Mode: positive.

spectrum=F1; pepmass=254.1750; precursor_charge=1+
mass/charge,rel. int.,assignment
254.1751,100,C14H24NO3+ (precursor)
218.1541,13,C14H20NO+ (loss of 2 H2O)
236.1645,12,C14H22NO2+ (loss of H2O)
99.0445,6,C5H7O2+
236.1283,4,
114.0914,2,C6H12NO+
222.0758,2,
222.1127,2,
87.0445,2,C4H7O2+
96.0812,2,C6H10N+
205.1072,2,
152.1071,2,C9H14NO+
237.1293,2,
208.1693,2,C13H22NO+ (loss of CH2O2)
154.0863,1,C8H12NO2+
218.1179,1,
194.1537,1,C12H20NO+ (loss of C2H4O2)
131.0704,1,C6H11O3+
176.1066,1,C11H14NO+ (loss of C3H10O2)
204.1029,1,
190.1230,1,C12H16NO+ (loss of C2H8O2)
105.0702,1,C8H9+
END
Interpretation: Composition C14H24NO3+; not identified further. Eluted at 3.4 min.

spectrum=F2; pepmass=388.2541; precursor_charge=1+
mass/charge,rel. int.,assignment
89.0603,100,C4H9O2+ (*CCOCCO)
133.0861,73,C6H13O3+ (*CCOCCOCCO)
371.2277,34,C16H35O9+ (loss of NH3)
177.1122,21,C8H17O4+ (*CCOCCOCCOCCO)
87.0447,4,C4H7O2+
327.2024,3,
283.1750,3,
221.1388,3,
107.0707,2,
130.0865,2,
239.1500,2,
131.0706,1,
347.1220,1,
335.1138,1,
END
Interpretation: [M+NH4]+ of C16H34O9: Octaethylene glycol, OCCOCCOCCOCCOCCOCCOCCOCCO. Class: Organooxygen compounds. Eluted at 3.4 min.
Chance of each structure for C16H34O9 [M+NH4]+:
  Octaethylene glycol, OCCOCCOCCOCCOCCOCCOCCOCCO (0.91)
  something else (0.09)

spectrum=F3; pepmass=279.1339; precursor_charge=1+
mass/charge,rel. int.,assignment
279.1342,100,C14H19N2O4+ (precursor)
149.0235,70,C8H5O3+
163.0868,38,C9H11N2O+
261.1236,30,C14H17N2O3+ (loss of H2O)
247.1087,22,C13H15N2O3+ (loss of CH4O)
248.0916,22,C13H14NO4+ (loss of CH5N)
261.1604,19,
233.1287,17,C13H17N2O2+ (loss of CH2O2)
219.1145,8,
234.1134,7,C13H16NO3+ (loss of CH3NO)
230.0812,5,C13H12NO3+ (loss of CH7NO)
203.1185,5,C12H15N2O+ (loss of C2H4O3)
262.1064,4,
247.1445,4,
216.1016,3,C13H14NO2+ (loss of CH5NO2)
235.1450,3,C13H19N2O2+ (loss of CO2)
124.0758,3,C7H10NO+
80.9484,3,
218.1171,3,
176.1071,3,
142.0504,3,
205.1003,3,
END
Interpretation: Composition C14H19N2O4+; not identified further. Eluted at 3.5 min.

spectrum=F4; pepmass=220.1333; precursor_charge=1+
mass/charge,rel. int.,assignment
220.1334,100,C13H18NO2+ (precursor)
202.1228,85,C13H16NO+ (loss of H2O)
174.1279,15,C12H16N+ (loss of CH2O2)
159.1046,4,
143.0703,3,
202.0861,3,
97.0653,3,
127.0756,2,
171.0648,2,
160.1120,2,
125.0598,2,
203.0911,2,
160.0762,2,
101.0601,2,
167.1069,2,
146.0594,2,
109.0653,2,
192.1019,2,
139.1119,1,
139.0388,1,
145.0886,1,
158.0964,1,
END
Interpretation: C13H18NO2+; most likely C13H17NO2 as [M+H]+. No structure assigned. Eluted at 3.5 min.

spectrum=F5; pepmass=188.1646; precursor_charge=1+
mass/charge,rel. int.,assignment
188.1647,100,C10H22NO2+ (precursor)
128.1436,31,C8H18N+ (loss of C2H4O2)
142.1592,23,C9H20N+ (loss of CH2O2)
153.0911,16,
86.0970,10,C5H12N+
100.1126,10,C6H14N+ (loss of C4H8O2)
132.1021,10,C6H14NO2+ (loss of C4H8)
125.0964,7,C8H13O+ (loss of C2H9NO)
171.1014,6,
111.0808,5,C7H11O+ (loss of C3H11NO)
107.0858,3,C8H11+ (loss of C2H11NO2)
170.1177,2,
135.0805,2,
93.0702,2,C7H9+ (loss of C3H13NO2)
146.0813,2,
76.0399,1,C2H6NO2+
128.0708,1,
142.1229,1,C8H16NO+ (loss of C2H6O)
83.0859,1,
114.0551,1,
88.0219,1,
156.0654,1,
END
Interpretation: C10H22NO2+; most likely C10H21NO2 as [M+H]+. No structure assigned. Eluted at 3.5 min.
Chance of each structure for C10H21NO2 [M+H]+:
  2-(dibutylamino)acetic acid, CCCCN(CCCC)CC(=O)O (0.25)
  something else (0.75)

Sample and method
Source given for the study: environmental samples
MS platform: Q Exactive
Material: seawater dissolved organic matter
Method: acidic mobile phase
Setting: surface seawater, pier
Title: 2D-DOM I
Accession: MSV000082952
